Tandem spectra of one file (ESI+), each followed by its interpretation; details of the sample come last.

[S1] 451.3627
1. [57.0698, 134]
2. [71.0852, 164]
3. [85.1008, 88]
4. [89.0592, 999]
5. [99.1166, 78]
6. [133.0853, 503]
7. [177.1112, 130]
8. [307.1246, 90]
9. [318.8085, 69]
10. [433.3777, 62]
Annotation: C24H51O7+; most likely C24H50O7 as [M+H]+. No structure assigned. Class: Organooxygen compounds. Elutes at 609 s.
Fragment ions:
  99.1166 C7H15+
  85.1008 C6H13+
  71.0852 C5H11+
  57.0698 C4H9+
Structure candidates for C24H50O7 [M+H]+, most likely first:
  0.30 Hexaethylene glycol monododecyl ether, CCCCCCCCCCCCOCCOCCOCCOCCOCCOCCO
  0.70 something else

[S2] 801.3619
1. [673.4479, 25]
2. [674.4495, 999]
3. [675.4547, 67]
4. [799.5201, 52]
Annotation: Unknown. Elutes at 612 s.

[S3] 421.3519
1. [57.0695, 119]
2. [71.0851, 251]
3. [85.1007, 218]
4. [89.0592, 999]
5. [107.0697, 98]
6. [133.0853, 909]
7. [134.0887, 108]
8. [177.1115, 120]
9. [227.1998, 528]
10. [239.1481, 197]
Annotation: Level 3: related to the [M+H]+ ion of Laureth-5, CCCCCCCCCCCCOCCOCCOCCOCCOCCO, with +CH2 (+14.0157 Da). (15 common, 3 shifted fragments) Ion C23H49O6+, neutral C23H48O6. The link is tentative. Elutes at 616 s.
Fragment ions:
  239.1481 C10H23O6+
  85.1007 C6H13+
  71.0851 C5H11+
  57.0695 C4H9+

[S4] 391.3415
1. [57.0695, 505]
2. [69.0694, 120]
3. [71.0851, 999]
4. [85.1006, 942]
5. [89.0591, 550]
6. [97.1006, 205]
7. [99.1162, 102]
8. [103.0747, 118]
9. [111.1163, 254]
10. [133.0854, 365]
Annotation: C22H47O5+; most likely C22H46O5 as [M+H]+. No structure assigned. Class: Organooxygen compounds. Elutes at 621 s.
Fragment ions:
  111.1163 C8H15+
  103.0747 C5H11O2+
  99.1162 C7H15+
  97.1006 C7H13+
  85.1006 C6H13+
  71.0851 C5H11+
  69.0694 C5H9+
  57.0695 C4H9+
Structure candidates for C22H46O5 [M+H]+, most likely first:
  0.16 2-[2-[2-(2-tetradecoxyethoxy)ethoxy]ethoxy]ethanol, CCCCCCCCCCCCCCOCCOCCOCCOCCO
  0.03 CCCCCCCCCCCCCOCC(C)OCCOCCOCCO (in silico)
  0.81 something else

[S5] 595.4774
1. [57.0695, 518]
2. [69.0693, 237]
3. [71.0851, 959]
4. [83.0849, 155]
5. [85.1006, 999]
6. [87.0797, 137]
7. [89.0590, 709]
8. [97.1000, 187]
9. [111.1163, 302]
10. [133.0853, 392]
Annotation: C32H67O9+; most likely C32H66O9 as [M+H]+. No structure assigned. Class: Organooxygen compounds. Elutes at 639 s.
Fragment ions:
  111.1163 C8H15+
  97.1000 C7H13+
  87.0797 C5H11O+
  85.1006 C6H13+
  83.0849 C6H11+
  71.0851 C5H11+
  69.0693 C5H9+
  57.0695 C4H9+
Structure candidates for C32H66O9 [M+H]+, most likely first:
  0.49 CCCCCCCCCCCCCCCCOCCOCCOCCOCCOCCOCCOCCOCCO
  0.51 something else

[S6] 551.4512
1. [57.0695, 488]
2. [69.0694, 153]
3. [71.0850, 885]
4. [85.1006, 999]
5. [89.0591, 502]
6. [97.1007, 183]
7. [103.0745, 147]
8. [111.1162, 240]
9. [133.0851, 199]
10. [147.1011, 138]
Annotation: Ion formula C30H63O8+; adduct and structure open. Class: Organooxygen compounds. Elutes at 640 s.
Fragment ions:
  147.1011 C7H15O3+
  111.1162 C8H15+
  103.0745 C5H11O2+
  97.1007 C7H13+
  85.1006 C6H13+
  71.0850 C5H11+
  69.0694 C5H9+
  57.0695 C4H9+

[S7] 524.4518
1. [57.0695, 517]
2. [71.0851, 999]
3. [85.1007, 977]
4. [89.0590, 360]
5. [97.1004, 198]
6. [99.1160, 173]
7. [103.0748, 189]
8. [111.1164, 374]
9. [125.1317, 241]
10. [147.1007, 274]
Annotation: C28H62NO7+; most likely C28H58O7 as [M+NH4]+. No structure assigned. Class: Organooxygen compounds. Elutes at 642 s.
Fragment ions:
  147.1007 C7H15O3+
  125.1317 C9H17+
  111.1164 C8H15+
  103.0748 C5H11O2+
  99.1160 C7H15+
  97.1004 C7H13+
  85.1007 C6H13+
  71.0851 C5H11+
  57.0695 C4H9+
Structure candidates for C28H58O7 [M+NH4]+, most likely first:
  0.21 CCCCCCCCCCCCCOCC(C)OCC(C)OCC(C)OCCOCCOCCO
  0.79 something else

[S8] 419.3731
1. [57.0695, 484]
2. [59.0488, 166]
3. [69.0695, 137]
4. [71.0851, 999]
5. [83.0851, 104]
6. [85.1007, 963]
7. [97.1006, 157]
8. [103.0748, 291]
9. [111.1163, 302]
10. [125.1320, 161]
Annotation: C24H51O5+; most likely C24H50O5 as [M+H]+. No structure assigned. Class: Organooxygen compounds. Elutes at 651 s.
Fragment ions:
  125.1320 C9H17+
  111.1163 C8H15+
  103.0748 C5H11O2+
  97.1006 C7H13+
  85.1007 C6H13+
  83.0851 C6H11+
  71.0851 C5H11+
  69.0695 C5H9+
  59.0488 C3H7O+
  57.0695 C4H9+
Structure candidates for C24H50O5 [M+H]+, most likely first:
  0.09 CCCCCCCCCCCCOCC(C)OCC(C)OCC(C)OCC(C)O
  0.03 CCCCCCCCCCCCCOCC(C)OCC(C)OCC(C)OCCO (in silico)
  0.88 something else

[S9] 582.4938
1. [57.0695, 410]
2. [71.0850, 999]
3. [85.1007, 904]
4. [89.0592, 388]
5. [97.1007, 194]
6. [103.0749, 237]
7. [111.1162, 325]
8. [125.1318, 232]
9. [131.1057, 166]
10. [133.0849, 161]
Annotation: C31H68NO8+; most likely C31H64O8 as [M+NH4]+. No structure assigned. Class: Organooxygen compounds. Elutes at 652 s.
Fragment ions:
  131.1057 C7H15O2+
  125.1318 C9H17+
  111.1162 C8H15+
  103.0749 C5H11O2+
  97.1007 C7H13+
  85.1007 C6H13+
  71.0850 C5H11+
  57.0695 C4H9+
Structure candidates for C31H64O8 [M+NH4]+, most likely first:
  0.11 CCCCCCCCCCCCCOCC(C)OCC(C)OCC(C)OCC(C)OCCOCCOCCO
  0.09 CCCCCCCCCCCCCOCCOCC(C)OCC(C)OCC(C)OCC(C)OCCOCCO (in silico)
  0.80 something else

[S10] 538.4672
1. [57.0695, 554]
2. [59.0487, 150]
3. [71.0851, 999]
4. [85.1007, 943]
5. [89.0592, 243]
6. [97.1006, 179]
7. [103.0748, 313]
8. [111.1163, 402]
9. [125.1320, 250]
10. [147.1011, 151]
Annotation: C29H64NO7+; most likely C29H60O7 as [M+NH4]+. No structure assigned. Class: Organooxygen compounds. Elutes at 657 s.
Fragment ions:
  147.1011 C7H15O3+
  125.1320 C9H17+
  111.1163 C8H15+
  103.0748 C5H11O2+
  97.1006 C7H13+
  85.1007 C6H13+
  71.0851 C5H11+
  59.0487 C3H7O+
  57.0695 C4H9+
Structure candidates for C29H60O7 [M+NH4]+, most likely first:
  0.25 CCCCCCCCCCCCCOCC(C)OCC(C)OCC(C)OCC(C)OCCOCCO
  0.04 CCCCCCCCCCCCCCOCC(C)OCC(C)OCC(C)OCCOCCOCCO
  0.03 CCCCCCCCCCCCCCCOCC(C)OCC(C)OCCOCCOCCOCCO
  0.68 something else

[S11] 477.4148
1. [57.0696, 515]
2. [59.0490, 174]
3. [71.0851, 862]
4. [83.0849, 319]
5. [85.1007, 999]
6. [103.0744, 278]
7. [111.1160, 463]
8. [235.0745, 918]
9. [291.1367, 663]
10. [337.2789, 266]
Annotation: Ion formula C27H57O6+; adduct and structure open. Another ion of the same compound would help confirm this. Elutes at 659 s.
Fragment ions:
  111.1160 C8H15+
  103.0744 C5H11O2+
  85.1007 C6H13+
  83.0849 C6H11+
  71.0851 C5H11+
  59.0490 C3H7O+
  57.0696 C4H9+

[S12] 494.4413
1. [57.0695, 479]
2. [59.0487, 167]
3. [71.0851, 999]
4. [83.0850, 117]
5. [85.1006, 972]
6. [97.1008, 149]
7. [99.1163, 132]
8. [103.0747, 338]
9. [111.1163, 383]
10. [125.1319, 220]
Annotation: C27H60NO6+; most likely C27H56O6 as [M+NH4]+. No structure assigned. Class: Organooxygen compounds. Elutes at 661 s.
Fragment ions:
  125.1319 C9H17+
  111.1163 C8H15+
  103.0747 C5H11O2+
  99.1163 C7H15+
  97.1008 C7H13+
  85.1006 C6H13+
  83.0850 C6H11+
  71.0851 C5H11+
  59.0487 C3H7O+
  57.0695 C4H9+

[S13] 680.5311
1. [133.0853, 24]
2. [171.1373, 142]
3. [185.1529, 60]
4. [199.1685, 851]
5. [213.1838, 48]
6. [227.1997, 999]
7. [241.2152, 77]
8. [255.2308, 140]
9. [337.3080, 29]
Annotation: C36H74NO10+; most likely C36H70O10 as [M+NH4]+. No structure assigned. Class: Fatty Acyls. Elutes at 690 s.
Fragment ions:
  255.2308 C16H31O2+
  241.2152 C15H29O2+
  227.1997 C14H27O2+
  213.1838 C13H25O2+
  199.1685 C12H23O2+
  185.1529 C11H21O2+
  171.1373 C10H19O2+
Structure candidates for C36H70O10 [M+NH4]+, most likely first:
  0.50 CCCCCCCCCCCC(=O)OCCOCCOCCOCCOCCOCCOCCOC(=O)CCCCCCCCC
  0.06 CCCCCCCCCCCCCC(=O)OCCOCCOCCOCCOCCOCCOCCOC(=O)CCCCCCC (in silico)
  0.44 something else

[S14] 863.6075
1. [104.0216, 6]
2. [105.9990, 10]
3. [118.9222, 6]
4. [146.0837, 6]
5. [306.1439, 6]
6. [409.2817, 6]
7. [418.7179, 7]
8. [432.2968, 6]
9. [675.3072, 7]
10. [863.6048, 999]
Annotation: No confident match or formula. Elutes at 697 s.

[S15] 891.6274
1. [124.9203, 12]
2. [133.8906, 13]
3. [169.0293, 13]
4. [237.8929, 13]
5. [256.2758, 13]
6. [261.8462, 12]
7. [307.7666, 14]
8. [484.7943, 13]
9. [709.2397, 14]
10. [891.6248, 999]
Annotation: Unassigned. Elutes at 710 s.

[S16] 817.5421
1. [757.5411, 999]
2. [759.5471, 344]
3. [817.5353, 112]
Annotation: No confident match or formula. Elutes at 715 s.

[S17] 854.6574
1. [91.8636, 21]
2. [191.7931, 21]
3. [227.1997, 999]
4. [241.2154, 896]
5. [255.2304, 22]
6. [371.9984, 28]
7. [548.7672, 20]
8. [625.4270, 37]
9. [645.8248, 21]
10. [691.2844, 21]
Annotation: No confident match or formula. Elutes at 729 s.

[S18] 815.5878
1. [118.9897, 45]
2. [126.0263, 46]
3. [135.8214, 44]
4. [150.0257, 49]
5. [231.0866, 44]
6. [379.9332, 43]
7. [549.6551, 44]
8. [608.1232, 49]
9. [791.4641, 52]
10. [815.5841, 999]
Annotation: No confident match or formula. Elutes at 730 s.

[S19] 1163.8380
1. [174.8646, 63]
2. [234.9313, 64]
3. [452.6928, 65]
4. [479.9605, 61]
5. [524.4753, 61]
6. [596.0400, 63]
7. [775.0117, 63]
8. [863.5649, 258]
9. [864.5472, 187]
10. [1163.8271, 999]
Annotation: No confident match or formula. Elutes at 743 s.

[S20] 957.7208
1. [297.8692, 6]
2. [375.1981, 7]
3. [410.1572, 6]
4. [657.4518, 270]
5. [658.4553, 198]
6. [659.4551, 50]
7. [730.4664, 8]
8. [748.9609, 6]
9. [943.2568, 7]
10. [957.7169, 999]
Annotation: No confident match or formula. Elutes at 763 s.

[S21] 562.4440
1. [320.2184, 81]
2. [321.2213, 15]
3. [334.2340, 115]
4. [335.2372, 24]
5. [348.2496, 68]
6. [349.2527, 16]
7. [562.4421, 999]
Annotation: C32H61NNaO5+; most likely C32H61NO5 as [M+Na]+. No structure assigned. Class: Carboxylic acids and derivatives. Elutes at 768 s.
Fragment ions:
  562.4421 C32H61NNaO5+ precursor
  348.2496 C19H35NNaO3+
  334.2340 C18H33NNaO3+
  320.2184 C17H31NNaO3+
Structure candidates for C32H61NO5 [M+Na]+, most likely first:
  0.14 2-(8-tetradecanoyloxyhexadecanoylamino)acetic acid, CCCCCCCCCCCCCC(=O)OC(CCCCCCCC)CCCCCCC(=O)NCC(=O)O
  0.07 CC(C)CCCCCCCCCCC(=O)OC(CCCCCCCCCCC(C)C)CC(=O)NCC(=O)O
  0.06 CCCCCCCCCCCCCC(=O)OC(CCCCCCCCCCCCC)CC(=O)NCC(=O)O (in silico)
  0.73 something else

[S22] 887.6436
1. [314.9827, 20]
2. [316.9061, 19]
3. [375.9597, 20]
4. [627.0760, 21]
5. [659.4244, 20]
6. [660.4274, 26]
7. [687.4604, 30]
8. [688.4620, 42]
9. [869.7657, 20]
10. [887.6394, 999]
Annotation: Not annotated. Elutes at 777 s.

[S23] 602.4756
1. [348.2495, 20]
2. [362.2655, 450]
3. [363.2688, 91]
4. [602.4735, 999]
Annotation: C35H65NNaO5+; most likely C35H65NO5 as [M+Na]+. No structure assigned. Class: Carboxylic acids and derivatives. Elutes at 811 s.
Fragment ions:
  602.4735 C35H65NNaO5+ precursor
  362.2655 C20H37NNaO3+
  348.2495 C19H35NNaO3+
Structure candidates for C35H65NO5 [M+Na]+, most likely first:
  0.13 COC(=O)CNC(=O)CC(CCCCCCCCCCCC(C)C)OC(=O)CCC=CCCCCCCCC(C)C
  0.12 2-[9-[(Z)-pentadec-9-enoyl]oxyoctadecanoylamino]acetic acid, CCCCCC=CCCCCCCCC(=O)OC(CCCCCCCCC)CCCCCCCC(=O)NCC(=O)O
  0.07 CC(C)CCCCCCCC=CCCC(=O)OC(CCCCCCCCCCCCC(C)C)CC(=O)NCC(=O)O (in silico)
  0.68 something else

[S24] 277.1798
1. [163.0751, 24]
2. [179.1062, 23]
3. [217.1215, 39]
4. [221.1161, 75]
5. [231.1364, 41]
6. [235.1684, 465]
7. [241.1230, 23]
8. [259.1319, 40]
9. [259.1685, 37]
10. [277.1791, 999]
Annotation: Ion formula C17H25O3+; adduct and structure open. Elutes at 877 s.
Fragment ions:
  277.1791 C17H25O3+ precursor
  259.1685 C17H23O2+ (loss of H2O)
  235.1684 C15H23O2+ (loss of C2H2O)
  231.1364 C15H19O2+ (loss of C2H6O)
  221.1161 C13H17O3+ (loss of C4H8)
  217.1215 C14H17O2+ (loss of C3H8O)
  179.1062 C11H15O2+ (loss of C6H10O)
  163.0751 C10H11O2+

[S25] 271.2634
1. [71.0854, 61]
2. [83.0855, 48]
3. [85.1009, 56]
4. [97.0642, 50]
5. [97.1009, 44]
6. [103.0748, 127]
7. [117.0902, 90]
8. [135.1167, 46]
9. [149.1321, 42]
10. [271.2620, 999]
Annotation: C17H35O2+; most likely C17H34O2 as [M+H]+. No structure assigned. Elutes at 913 s.
Fragment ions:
  271.2620 C17H35O2+ precursor
  149.1321 C11H17+
  135.1167 C10H15+
  117.0902 C6H13O2+
  103.0748 C5H11O2+
  97.1009 C7H13+
  97.0642 C6H9O+
  85.1009 C6H13+
  83.0855 C6H11+
  71.0854 C5H11+

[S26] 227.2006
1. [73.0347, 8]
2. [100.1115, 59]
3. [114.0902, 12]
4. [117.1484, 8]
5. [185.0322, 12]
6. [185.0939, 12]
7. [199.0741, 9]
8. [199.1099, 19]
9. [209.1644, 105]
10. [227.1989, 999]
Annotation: Unknown. Elutes at 932 s.

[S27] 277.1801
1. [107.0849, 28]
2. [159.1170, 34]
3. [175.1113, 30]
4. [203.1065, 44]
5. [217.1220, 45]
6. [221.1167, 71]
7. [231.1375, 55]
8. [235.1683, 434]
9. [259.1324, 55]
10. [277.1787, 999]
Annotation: Ion formula C17H25O3+; adduct and structure open. Elutes at 943 s.
Fragment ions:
  277.1787 C17H25O3+ precursor
  235.1683 C15H23O2+ (loss of C2H2O)
  231.1375 C15H19O2+ (loss of C2H6O)
  221.1167 C13H17O3+ (loss of C4H8)
  217.1220 C14H17O2+ (loss of C3H8O)
  203.1065 C13H15O2+ (loss of C4H10O)
  175.1113 C12H15O+
  159.1170 C12H15+
  107.0849 C8H11+
Structure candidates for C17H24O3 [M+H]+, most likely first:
  0.09 (2,6-ditert-butyl-4-formylphenyl) acetate, CC(=O)Oc1c(C(C)(C)C)cc(C=O)cc1C(C)(C)C
  0.06 1-(3,5-ditert-butyl-4-hydroxyphenyl)propane-1,2-dione, CC(=O)C(=O)c1cc(C(C)(C)C)c(O)c(C(C)(C)C)c1
  0.04 (2,4-ditert-butyl-6-formylphenyl) acetate, CC(=O)Oc1c(C=O)cc(C(C)(C)C)cc1C(C)(C)C
  0.04 3,5-Di-tert-butyl-4-hydroxycinnamic acid, (E)-, CC(C)(C)c1cc(C=CC(=O)O)cc(C(C)(C)C)c1O
  0.77 something else

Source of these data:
Source given for the study: environmental samples
Mass spectrometer: LTQ Orbitrap Elite
Preparation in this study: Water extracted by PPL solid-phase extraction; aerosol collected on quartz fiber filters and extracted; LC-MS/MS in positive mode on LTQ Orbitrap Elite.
Setting: pier ocean water
Site: Imperial Beach
Method: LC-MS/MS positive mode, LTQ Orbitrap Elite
Material: seawater or river water
Latitude and longitude as deposited: 32.58 N, 117.14 W
Extract: PPL solid-phase extraction
Dataset: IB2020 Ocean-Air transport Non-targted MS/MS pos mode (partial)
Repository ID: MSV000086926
